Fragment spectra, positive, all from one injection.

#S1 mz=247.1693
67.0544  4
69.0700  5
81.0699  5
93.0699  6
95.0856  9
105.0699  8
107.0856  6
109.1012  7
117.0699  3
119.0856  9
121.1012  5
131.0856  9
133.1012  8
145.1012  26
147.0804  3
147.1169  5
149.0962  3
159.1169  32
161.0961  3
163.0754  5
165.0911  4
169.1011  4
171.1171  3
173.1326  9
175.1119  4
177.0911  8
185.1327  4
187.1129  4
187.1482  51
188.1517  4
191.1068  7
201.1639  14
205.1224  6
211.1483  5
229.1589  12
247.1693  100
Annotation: Composition C16H23O2+; not identified further. tR 4.8 min.
Peak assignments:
  247.1693 C16H23O2+ (precursor)
  229.1589 C16H21O+ loss of H2O
  211.1483 C16H19+ loss of 2 H2O
  205.1224 C13H17O2+ loss of C3H6
  201.1639 C15H21+ loss of CH2O2
  191.1068 C12H15O2+ loss of C4H8
  187.1482 C14H19+ loss of C2H4O2
  185.1327 C14H17+ loss of C2H6O2
  177.0911 C11H13O2+ loss of C5H10
  175.1119 C12H15O+ loss of C4H8O
  173.1326 C13H17+ loss of C3H6O2
  171.1171 C13H15+ loss of C3H8O2
  169.1011 C13H13+ loss of C3H10O2
  165.0911 C10H13O2+ loss of C6H10
  163.0754 C10H11O2+ loss of C6H12
  161.0961 C11H13O+ loss of C5H10O
  159.1169 C12H15+ loss of C4H8O2
  149.0962 C10H13O+ loss of C6H10O
  147.1169 C11H15+
  147.0804 C10H11O+
  145.1012 C11H13+
  131.0856 C10H11+
  119.0856 C9H11+
  117.0699 C9H9+
  109.1012 C8H13+
  107.0856 C8H11+
  105.0699 C8H9+
  95.0856 C7H11+
  93.0699 C7H9+
  81.0699 C6H9+
  69.0700 C5H9+
  67.0544 C5H7+

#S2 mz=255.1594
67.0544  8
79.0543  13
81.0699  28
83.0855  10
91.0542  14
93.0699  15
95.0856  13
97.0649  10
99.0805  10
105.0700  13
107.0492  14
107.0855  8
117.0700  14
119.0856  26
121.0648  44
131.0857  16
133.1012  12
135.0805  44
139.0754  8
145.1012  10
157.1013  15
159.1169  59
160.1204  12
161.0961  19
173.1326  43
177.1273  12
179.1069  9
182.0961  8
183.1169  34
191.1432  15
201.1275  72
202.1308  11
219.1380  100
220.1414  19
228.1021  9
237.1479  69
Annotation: Likely formula C14H22O4 ([M+H]+, ion C14H23O4+). tR 4.8 min.
Peak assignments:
  237.1479 C14H21O3+ loss of H2O
  219.1380 C14H19O2+ loss of 2 H2O
  201.1275 C14H17O+ loss of 3 H2O
  191.1432 C13H19O+ loss of CH2O2 + H2O
  183.1169 C14H15+ loss of H8O4
  179.1069 C11H15O2+ loss of C3H8O2
  177.1273 C12H17O+ loss of C2H6O3
  173.1326 C13H17+ loss of CH6O4
  161.0961 C11H13O+ loss of C3H10O3
  159.1169 C12H15+ loss of C2H8O4
  157.1013 C12H13+ loss of C2H10O4
  145.1012 C11H13+
  139.0754 C8H11O2+
  135.0805 C9H11O+
  131.0857 C10H11+
  121.0648 C8H9O+
  119.0856 C9H11+
  117.0700 C9H9+
  107.0855 C8H11+
  107.0492 C7H7O+
  105.0700 C8H9+
  99.0805 C6H11O+
  97.0649 C6H9O+
  95.0856 C7H11+
  93.0699 C7H9+
  91.0542 C7H7+
  83.0855 C6H11+
  81.0699 C6H9+
  79.0543 C6H7+
  67.0544 C5H7+

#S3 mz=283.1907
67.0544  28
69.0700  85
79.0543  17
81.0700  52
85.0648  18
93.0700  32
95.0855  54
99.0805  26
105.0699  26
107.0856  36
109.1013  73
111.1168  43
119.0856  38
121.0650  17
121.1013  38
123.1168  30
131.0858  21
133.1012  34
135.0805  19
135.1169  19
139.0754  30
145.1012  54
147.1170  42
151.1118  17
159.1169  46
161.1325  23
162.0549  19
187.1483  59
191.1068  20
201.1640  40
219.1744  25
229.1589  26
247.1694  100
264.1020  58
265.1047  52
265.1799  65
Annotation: Likely formula C16H26O4 ([M+H]+, ion C16H27O4+). tR 4.8 min.
Peak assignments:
  265.1799 C16H25O3+ loss of H2O
  247.1694 C16H23O2+ loss of 2 H2O
  229.1589 C16H21O+ loss of 3 H2O
  219.1744 C15H23O+ loss of CH2O2 + H2O
  201.1640 C15H21+ loss of CH6O4
  187.1483 C14H19+ loss of C2H8O4
  161.1325 C12H17+
  151.1118 C10H15O+
  147.1170 C11H15+
  145.1012 C11H13+
  139.0754 C8H11O2+
  135.1169 C10H15+
  135.0805 C9H11O+
  131.0858 C10H11+
  123.1168 C9H15+
  121.0650 C8H9O+
  119.0856 C9H11+
  111.1168 C8H15+
  109.1013 C8H13+
  107.0856 C8H11+
  105.0699 C8H9+
  99.0805 C6H11O+
  95.0855 C7H11+
  93.0700 C7H9+
  85.0648 C5H9O+
  81.0700 C6H9+
  79.0543 C6H7+
  69.0700 C5H9+
  67.0544 C5H7+

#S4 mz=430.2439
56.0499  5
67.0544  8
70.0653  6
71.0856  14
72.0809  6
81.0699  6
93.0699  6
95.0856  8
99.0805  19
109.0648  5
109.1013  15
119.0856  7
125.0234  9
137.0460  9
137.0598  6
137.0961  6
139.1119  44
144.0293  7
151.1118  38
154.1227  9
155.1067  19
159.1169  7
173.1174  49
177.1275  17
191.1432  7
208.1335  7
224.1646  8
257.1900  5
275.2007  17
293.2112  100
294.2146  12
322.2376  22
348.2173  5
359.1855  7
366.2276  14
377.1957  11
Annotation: Best ion formula, uncertain: C21H36NO8+. Another ion of the same compound would help confirm this. tR 4.8 min.
Peak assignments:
  377.1957 C21H29O6+ loss of 2 H2O + NH3
  366.2276 C20H32NO5+ loss of CH2O2 + H2O
  359.1855 C21H27O5+ loss of H9NO3
  348.2173 C20H30NO4+ loss of CH6O4
  322.2376 C19H32NO3+
  293.2112 C18H29O3+
  275.2007 C18H27O2+
  257.1900 C18H25O+
  224.1646 C13H22NO2+
  208.1335 C12H18NO2+
  191.1432 C13H19O+
  177.1275 C12H17O+
  173.1174 C9H17O3+
  159.1169 C12H15+
  155.1067 C9H15O2+
  154.1227 C9H16NO+
  151.1118 C10H15O+
  144.0293 C5H6NO4+
  139.1119 C9H15O+
  137.0961 C9H13O+
  137.0598 C8H9O2+
  125.0234 C6H5O3+
  119.0856 C9H11+
  109.1013 C8H13+
  109.0648 C7H9O+
  99.0805 C6H11O+
  95.0856 C7H11+
  93.0699 C7H9+
  81.0699 C6H9+
  72.0809 C4H10N+
  71.0856 C5H11+
  70.0653 C4H8N+
  67.0544 C5H7+
  56.0499 C3H6N+

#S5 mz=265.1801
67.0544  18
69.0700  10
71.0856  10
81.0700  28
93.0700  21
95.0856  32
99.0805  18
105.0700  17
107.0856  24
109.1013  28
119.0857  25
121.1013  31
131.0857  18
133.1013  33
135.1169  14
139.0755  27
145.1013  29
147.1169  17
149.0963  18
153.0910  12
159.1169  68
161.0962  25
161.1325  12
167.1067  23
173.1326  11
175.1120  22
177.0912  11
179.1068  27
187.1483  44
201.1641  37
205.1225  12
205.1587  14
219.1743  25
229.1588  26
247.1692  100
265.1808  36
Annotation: Composition C16H25O3+; not identified further. Co-elutes with S3, which gives this ion as a fragment: possibly formed in the source. tR 4.8 min.
Peak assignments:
  265.1808 C16H25O3+ (precursor)
  247.1692 C16H23O2+ loss of H2O
  229.1588 C16H21O+ loss of 2 H2O
  219.1743 C15H23O+ loss of CH2O2
  205.1587 C14H21O+ loss of C2H4O2
  205.1225 C13H17O2+ loss of C3H8O
  201.1641 C15H21+ loss of CH2O2 + H2O
  187.1483 C14H19+ loss of C2H6O3
  179.1068 C11H15O2+ loss of C5H10O
  177.0912 C11H13O2+ loss of C5H12O
  175.1120 C12H15O+ loss of C4H10O2
  173.1326 C13H17+ loss of C3H8O3
  167.1067 C10H15O2+ loss of C6H10O
  161.1325 C12H17+
  161.0962 C11H13O+
  159.1169 C12H15+
  153.0910 C9H13O2+
  149.0963 C10H13O+
  147.1169 C11H15+
  145.1013 C11H13+
  139.0755 C8H11O2+
  135.1169 C10H15+
  131.0857 C10H11+
  119.0857 C9H11+
  109.1013 C8H13+
  107.0856 C8H11+
  105.0700 C8H9+
  99.0805 C6H11O+
  95.0856 C7H11+
  93.0700 C7H9+
  81.0700 C6H9+
  71.0856 C5H11+
  69.0700 C5H9+
  67.0544 C5H7+

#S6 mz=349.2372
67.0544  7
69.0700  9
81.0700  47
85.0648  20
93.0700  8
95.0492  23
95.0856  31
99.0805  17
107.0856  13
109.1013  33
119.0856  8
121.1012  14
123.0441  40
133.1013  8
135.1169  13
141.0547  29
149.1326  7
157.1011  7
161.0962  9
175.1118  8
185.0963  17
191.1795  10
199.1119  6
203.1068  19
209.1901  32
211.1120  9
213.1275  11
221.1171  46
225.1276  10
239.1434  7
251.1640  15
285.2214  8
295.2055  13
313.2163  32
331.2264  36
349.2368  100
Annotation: Likely formula C21H32O4 ([M+H]+, ion C21H33O4+). tR 4.8 min.
Peak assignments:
  349.2368 C21H33O4+ (precursor)
  331.2264 C21H31O3+ loss of H2O
  313.2163 C21H29O2+ loss of 2 H2O
  295.2055 C21H27O+ loss of 3 H2O
  285.2214 C20H29O+ loss of CH2O2 + H2O
  251.1640 C15H23O3+ loss of C6H10O
  221.1171 C13H17O3+
  209.1901 C14H25O+
  203.1068 C13H15O2+
  191.1795 C14H23+
  185.0963 C13H13O+
  175.1118 C12H15O+
  161.0962 C11H13O+
  157.1011 C12H13+
  149.1326 C11H17+
  141.0547 C7H9O3+
  135.1169 C10H15+
  123.0441 C7H7O2+
  119.0856 C9H11+
  109.1013 C8H13+
  107.0856 C8H11+
  99.0805 C6H11O+
  95.0856 C7H11+
  95.0492 C6H7O+
  93.0700 C7H9+
  85.0648 C5H9O+
  81.0700 C6H9+
  69.0700 C5H9+
  67.0544 C5H7+

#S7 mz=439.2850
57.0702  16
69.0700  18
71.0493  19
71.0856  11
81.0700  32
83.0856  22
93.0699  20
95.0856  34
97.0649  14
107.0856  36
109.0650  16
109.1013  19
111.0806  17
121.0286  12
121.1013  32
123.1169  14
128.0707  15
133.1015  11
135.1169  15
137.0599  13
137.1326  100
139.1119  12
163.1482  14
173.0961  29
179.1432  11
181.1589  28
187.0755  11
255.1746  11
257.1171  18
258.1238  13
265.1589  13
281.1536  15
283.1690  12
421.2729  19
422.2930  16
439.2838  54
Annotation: Composition C28H39O4+; not identified further. tR 4.8 min.
Peak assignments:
  439.2838 C28H39O4+ (precursor)
  421.2729 C28H37O3+ loss of H2O
  283.1690 C19H23O2+
  281.1536 C19H21O2+
  265.1589 C19H21O+
  257.1171 C16H17O3+
  255.1746 C18H23O+
  187.0755 C12H11O2+
  181.1589 C12H21O+
  179.1432 C12H19O+
  173.0961 C12H13O+
  163.1482 C12H19+
  139.1119 C9H15O+
  137.1326 C10H17+
  137.0599 C8H9O2+
  135.1169 C10H15+
  123.1169 C9H15+
  121.0286 C7H5O2+
  111.0806 C7H11O+
  109.1013 C8H13+
  109.0650 C7H9O+
  107.0856 C8H11+
  97.0649 C6H9O+
  95.0856 C7H11+
  93.0699 C7H9+
  83.0856 C6H11+
  81.0700 C6H9+
  71.0856 C5H11+
  71.0493 C4H7O+
  69.0700 C5H9+
  57.0702 C4H9+

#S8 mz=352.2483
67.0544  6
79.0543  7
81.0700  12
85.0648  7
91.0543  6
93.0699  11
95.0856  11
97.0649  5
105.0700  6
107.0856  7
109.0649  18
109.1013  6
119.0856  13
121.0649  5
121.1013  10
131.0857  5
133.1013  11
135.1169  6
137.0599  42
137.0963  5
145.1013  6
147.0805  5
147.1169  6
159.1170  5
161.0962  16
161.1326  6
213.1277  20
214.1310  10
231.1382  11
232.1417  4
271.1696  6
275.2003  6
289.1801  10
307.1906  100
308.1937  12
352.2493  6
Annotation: Likely formula C20H30O4 ([M+NH4]+, ion C20H34NO4+). tR 4.8 min.
Peak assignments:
  352.2493 C20H34NO4+ (precursor)
  307.1906 C18H27O4+ loss of C2H7N
  289.1801 C18H25O3+ loss of C2H9NO
  275.2003 C18H27O2+ loss of C2H7NO2
  271.1696 C18H23O2+ loss of C2H11NO2
  161.1326 C12H17+
  161.0962 C11H13O+
  159.1170 C12H15+
  147.1169 C11H15+
  147.0805 C10H11O+
  145.1013 C11H13+
  137.0963 C9H13O+
  137.0599 C8H9O2+
  135.1169 C10H15+
  131.0857 C10H11+
  121.0649 C8H9O+
  119.0856 C9H11+
  109.1013 C8H13+
  109.0649 C7H9O+
  107.0856 C8H11+
  105.0700 C8H9+
  97.0649 C6H9O+
  95.0856 C7H11+
  93.0699 C7H9+
  91.0543 C7H7+
  85.0648 C5H9O+
  81.0700 C6H9+
  79.0543 C6H7+
  67.0544 C5H7+

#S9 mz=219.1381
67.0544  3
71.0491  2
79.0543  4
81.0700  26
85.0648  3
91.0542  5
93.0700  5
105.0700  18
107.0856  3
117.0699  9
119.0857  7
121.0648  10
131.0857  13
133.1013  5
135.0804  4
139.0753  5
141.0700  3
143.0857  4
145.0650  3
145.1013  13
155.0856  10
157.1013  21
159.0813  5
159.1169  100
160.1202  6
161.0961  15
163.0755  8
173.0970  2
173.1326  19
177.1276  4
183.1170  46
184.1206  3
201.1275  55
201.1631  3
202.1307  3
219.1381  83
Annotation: Composition C14H19O2+; not identified further. tR 4.9 min.
Peak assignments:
  219.1381 C14H19O2+ (precursor)
  201.1275 C14H17O+ loss of H2O
  183.1170 C14H15+ loss of 2 H2O
  177.1276 C12H17O+ loss of C2H2O
  173.1326 C13H17+ loss of CH2O2
  163.0755 C10H11O2+ loss of C4H8
  161.0961 C11H13O+ loss of C3H6O
  159.1169 C12H15+ loss of C2H4O2
  159.0813 C11H11O+ loss of C3H8O
  157.1013 C12H13+ loss of C2H6O2
  155.0856 C12H11+ loss of C2H8O2
  145.1013 C11H13+ loss of C3H6O2
  143.0857 C11H11+ loss of C3H8O2
  139.0753 C8H11O2+ loss of C6H8
  131.0857 C10H11+ loss of C4H8O2
  121.0648 C8H9O+ loss of C6H10O
  119.0857 C9H11+
  117.0699 C9H9+
  105.0700 C8H9+
  93.0700 C7H9+
  91.0542 C7H7+
  81.0700 C6H9+

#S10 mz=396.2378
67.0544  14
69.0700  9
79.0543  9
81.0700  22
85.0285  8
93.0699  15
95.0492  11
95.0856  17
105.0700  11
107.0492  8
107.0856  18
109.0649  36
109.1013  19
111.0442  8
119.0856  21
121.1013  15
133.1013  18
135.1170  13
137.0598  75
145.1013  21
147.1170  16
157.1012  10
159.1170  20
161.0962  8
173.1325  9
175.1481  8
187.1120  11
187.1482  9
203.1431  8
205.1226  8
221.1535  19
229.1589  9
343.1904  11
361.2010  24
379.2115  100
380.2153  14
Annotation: Likely formula C21H30O6 ([M+NH4]+, ion C21H34NO6+). tR 4.8 min.
Peak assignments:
  379.2115 C21H31O6+ loss of NH3
  361.2010 C21H29O5+ loss of H2O + NH3
  343.1904 C21H27O4+ loss of 2 H2O + NH3
  229.1589 C16H21O+
  221.1535 C14H21O2+
  205.1226 C13H17O2+
  203.1431 C14H19O+
  187.1482 C14H19+
  187.1120 C13H15O+
  175.1481 C13H19+
  173.1325 C13H17+
  161.0962 C11H13O+
  159.1170 C12H15+
  157.1012 C12H13+
  147.1170 C11H15+
  145.1013 C11H13+
  137.0598 C8H9O2+
  135.1170 C10H15+
  119.0856 C9H11+
  111.0442 C6H7O2+
  109.1013 C8H13+
  109.0649 C7H9O+
  107.0856 C8H11+
  107.0492 C7H7O+
  105.0700 C8H9+
  95.0856 C7H11+
  95.0492 C6H7O+
  93.0699 C7H9+
  85.0285 C4H5O2+
  81.0700 C6H9+
  79.0543 C6H7+
  69.0700 C5H9+
  67.0544 C5H7+

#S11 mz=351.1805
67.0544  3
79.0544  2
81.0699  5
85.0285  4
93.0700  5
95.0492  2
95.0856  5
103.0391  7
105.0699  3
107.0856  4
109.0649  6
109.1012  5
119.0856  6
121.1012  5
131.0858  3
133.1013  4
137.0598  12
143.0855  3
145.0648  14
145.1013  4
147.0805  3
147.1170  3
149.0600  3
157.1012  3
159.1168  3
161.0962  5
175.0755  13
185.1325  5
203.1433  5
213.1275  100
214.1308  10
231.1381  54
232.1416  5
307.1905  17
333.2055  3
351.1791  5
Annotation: Likely formula C19H26O6 ([M+H]+, ion C19H27O6+). tR 4.8 min.
Peak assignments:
  351.1791 C19H27O6+ (precursor)
  307.1905 C18H27O4+ loss of CO2
  231.1381 C15H19O2+
  213.1275 C15H17O+
  203.1433 C14H19O+
  185.1325 C14H17+
  175.0755 C11H11O2+
  161.0962 C11H13O+
  145.0648 C10H9O+
  137.0598 C8H9O2+
  119.0856 C9H11+
  109.1012 C8H13+
  109.0649 C7H9O+
  103.0391 C4H7O3+
  95.0856 C7H11+
  93.0700 C7H9+
  85.0285 C4H5O2+
  81.0699 C6H9+

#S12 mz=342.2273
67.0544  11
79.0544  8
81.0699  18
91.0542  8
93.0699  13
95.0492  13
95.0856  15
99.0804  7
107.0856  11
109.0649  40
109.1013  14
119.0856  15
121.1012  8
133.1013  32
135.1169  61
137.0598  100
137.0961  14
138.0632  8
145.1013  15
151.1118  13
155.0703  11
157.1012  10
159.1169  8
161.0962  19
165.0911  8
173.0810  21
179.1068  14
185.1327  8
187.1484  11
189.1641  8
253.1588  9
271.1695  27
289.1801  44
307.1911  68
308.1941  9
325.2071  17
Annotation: Likely formula C18H28O5 ([M+NH4]+, ion C18H32NO5+). tR 4.8 min.
Peak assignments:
  307.1911 C18H27O4+ loss of H2O + NH3
  289.1801 C18H25O3+ loss of 2 H2O + NH3
  271.1695 C18H23O2+ loss of H9NO3
  253.1588 C18H21O+ loss of H11NO4
  189.1641 C14H21+
  187.1484 C14H19+
  185.1327 C14H17+
  179.1068 C11H15O2+
  173.0810 C8H13O4+
  165.0911 C10H13O2+
  161.0962 C11H13O+
  159.1169 C12H15+
  157.1012 C12H13+
  155.0703 C8H11O3+
  151.1118 C10H15O+
  145.1013 C11H13+
  137.0961 C9H13O+
  137.0598 C8H9O2+
  135.1169 C10H15+
  119.0856 C9H11+
  109.1013 C8H13+
  109.0649 C7H9O+
  107.0856 C8H11+
  99.0804 C6H11O+
  95.0856 C7H11+
  95.0492 C6H7O+
  93.0699 C7H9+
  91.0542 C7H7+
  81.0699 C6H9+
  79.0544 C6H7+
  67.0544 C5H7+

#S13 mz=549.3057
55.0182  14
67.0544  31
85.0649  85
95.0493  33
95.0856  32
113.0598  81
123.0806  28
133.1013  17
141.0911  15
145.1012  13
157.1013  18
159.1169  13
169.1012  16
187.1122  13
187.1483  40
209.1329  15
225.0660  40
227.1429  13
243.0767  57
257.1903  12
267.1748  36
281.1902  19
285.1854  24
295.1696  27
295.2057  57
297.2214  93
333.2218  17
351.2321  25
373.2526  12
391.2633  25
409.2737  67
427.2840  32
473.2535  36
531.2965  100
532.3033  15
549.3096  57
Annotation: Unknown. tR 4.8 min.

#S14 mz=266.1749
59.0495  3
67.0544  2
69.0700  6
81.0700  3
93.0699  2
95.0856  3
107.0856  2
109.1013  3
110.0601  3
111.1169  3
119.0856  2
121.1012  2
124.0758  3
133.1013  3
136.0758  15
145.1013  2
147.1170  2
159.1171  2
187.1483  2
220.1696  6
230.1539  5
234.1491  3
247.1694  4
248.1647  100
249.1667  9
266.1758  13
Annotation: Composition C15H24NO3+; not identified further. tR 4.9 min.
Peak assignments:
  266.1758 C15H24NO3+ (precursor)
  248.1647 C15H22NO2+ loss of H2O
  230.1539 C15H20NO+ loss of 2 H2O
  220.1696 C14H22NO+ loss of CH2O2
  136.0758 C8H10NO+
  69.0700 C5H9+

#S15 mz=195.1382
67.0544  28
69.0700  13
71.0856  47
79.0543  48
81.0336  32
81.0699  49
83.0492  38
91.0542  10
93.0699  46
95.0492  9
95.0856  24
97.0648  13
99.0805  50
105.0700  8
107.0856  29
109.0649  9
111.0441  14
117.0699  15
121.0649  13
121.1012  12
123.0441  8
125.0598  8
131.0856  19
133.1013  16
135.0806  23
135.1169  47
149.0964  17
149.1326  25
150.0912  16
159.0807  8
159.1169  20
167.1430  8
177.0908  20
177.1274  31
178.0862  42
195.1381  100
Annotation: Composition C12H19O2+; not identified further. tR 4.9 min.
Peak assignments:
  195.1381 C12H19O2+ (precursor)
  177.1274 C12H17O+ loss of H2O
  167.1430 C11H19O+ loss of CO
  159.1169 C12H15+ loss of 2 H2O
  149.1326 C11H17+ loss of CH2O2
  149.0964 C10H13O+ loss of C2H6O
  135.1169 C10H15+ loss of C2H4O2
  135.0806 C9H11O+ loss of C3H8O
  131.0856 C10H11+ loss of C2H8O2
  125.0598 C7H9O2+ loss of C5H10
  123.0441 C7H7O2+ loss of C5H12
  121.0649 C8H9O+ loss of C4H10O
  117.0699 C9H9+ loss of C3H10O2
  111.0441 C6H7O2+ loss of C6H12
  109.0649 C7H9O+ loss of C5H10O
  107.0856 C8H11+ loss of C4H8O2
  105.0700 C8H9+ loss of C4H10O2
  99.0805 C6H11O+ loss of C6H8O
  97.0648 C6H9O+ loss of C6H10O
  95.0856 C7H11+
  95.0492 C6H7O+
  93.0699 C7H9+
  91.0542 C7H7+
  83.0492 C5H7O+
  81.0699 C6H9+
  81.0336 C5H5O+
  79.0543 C6H7+
  71.0856 C5H11+
  69.0700 C5H9+
  67.0544 C5H7+

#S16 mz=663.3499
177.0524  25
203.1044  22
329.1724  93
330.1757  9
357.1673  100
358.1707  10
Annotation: Unknown. tR 4.8 min.

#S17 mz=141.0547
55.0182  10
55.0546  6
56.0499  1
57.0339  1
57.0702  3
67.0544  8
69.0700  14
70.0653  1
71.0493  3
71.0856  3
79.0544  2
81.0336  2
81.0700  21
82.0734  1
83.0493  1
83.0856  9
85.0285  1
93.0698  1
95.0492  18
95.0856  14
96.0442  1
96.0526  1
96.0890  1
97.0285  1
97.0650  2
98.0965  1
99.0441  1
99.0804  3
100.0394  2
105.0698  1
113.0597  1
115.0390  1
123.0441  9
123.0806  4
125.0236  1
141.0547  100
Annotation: Composition C7H9O3+; not identified further. tR 4.9 min.
Peak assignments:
  141.0547 C7H9O3+ (precursor)
  125.0236 C6H5O3+ loss of CH4
  123.0441 C7H7O2+ loss of H2O
  115.0390 C5H7O3+ loss of C2H2
  97.0650 C6H9O+ loss of CO2
  97.0285 C5H5O2+ loss of C2H4O
  95.0492 C6H7O+ loss of CH2O2
  85.0285 C4H5O2+ loss of C3H4O
  83.0493 C5H7O+ loss of C2H2O2
  81.0336 C5H5O+ loss of C2H4O2
  79.0544 C6H7+ loss of CH2O3
  71.0493 C4H7O+ loss of C3H2O2
  69.0700 C5H9+ loss of C2O3
  67.0544 C5H7+ loss of C2H2O3
  57.0702 C4H9+ loss of C3O3
  57.0339 C3H5O+ loss of C4H4O2
  55.0546 C4H7+ loss of C3H2O3
  55.0182 C3H3O+ loss of C4H6O2

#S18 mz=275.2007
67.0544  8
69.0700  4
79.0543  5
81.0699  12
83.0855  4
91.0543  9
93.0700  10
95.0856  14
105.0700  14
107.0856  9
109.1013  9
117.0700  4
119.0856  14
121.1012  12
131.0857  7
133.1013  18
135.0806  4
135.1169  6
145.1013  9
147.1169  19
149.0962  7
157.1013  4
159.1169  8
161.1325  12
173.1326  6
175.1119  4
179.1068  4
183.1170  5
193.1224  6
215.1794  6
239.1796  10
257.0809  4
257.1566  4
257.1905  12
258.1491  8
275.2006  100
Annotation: Composition C18H27O2+; not identified further. Likely class: Fatty Acyls. tR 4.8 min.
Peak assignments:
  275.2006 C18H27O2+ (precursor)
  257.1905 C18H25O+ loss of H2O
  239.1796 C18H23+ loss of 2 H2O
  215.1794 C16H23+ loss of C2H4O2
  193.1224 C12H17O2+ loss of C6H10
  179.1068 C11H15O2+ loss of C7H12
  175.1119 C12H15O+
  173.1326 C13H17+
  161.1325 C12H17+
  159.1169 C12H15+
  157.1013 C12H13+
  149.0962 C10H13O+
  147.1169 C11H15+
  145.1013 C11H13+
  135.1169 C10H15+
  135.0806 C9H11O+
  131.0857 C10H11+
  119.0856 C9H11+
  117.0700 C9H9+
  109.1013 C8H13+
  107.0856 C8H11+
  105.0700 C8H9+
  95.0856 C7H11+
  93.0700 C7H9+
  91.0543 C7H7+
  83.0855 C6H11+
  81.0699 C6H9+
  79.0543 C6H7+
  69.0700 C5H9+
  67.0544 C5H7+

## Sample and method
Organism: Alternaria
Acquired on: Q Exactive
Study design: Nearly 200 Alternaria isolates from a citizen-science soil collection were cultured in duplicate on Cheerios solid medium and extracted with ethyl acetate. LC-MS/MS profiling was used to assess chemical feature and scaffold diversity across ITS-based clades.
This injection: extract: ethyl acetate; material: fungal culture extract; method: C18 reverse phase, positive ESI, Q Exactive; time: 3 weeks
Study: Chemical and Genetic Fungal Diversity
Tags: LCMS, ALTERNARIA
Repository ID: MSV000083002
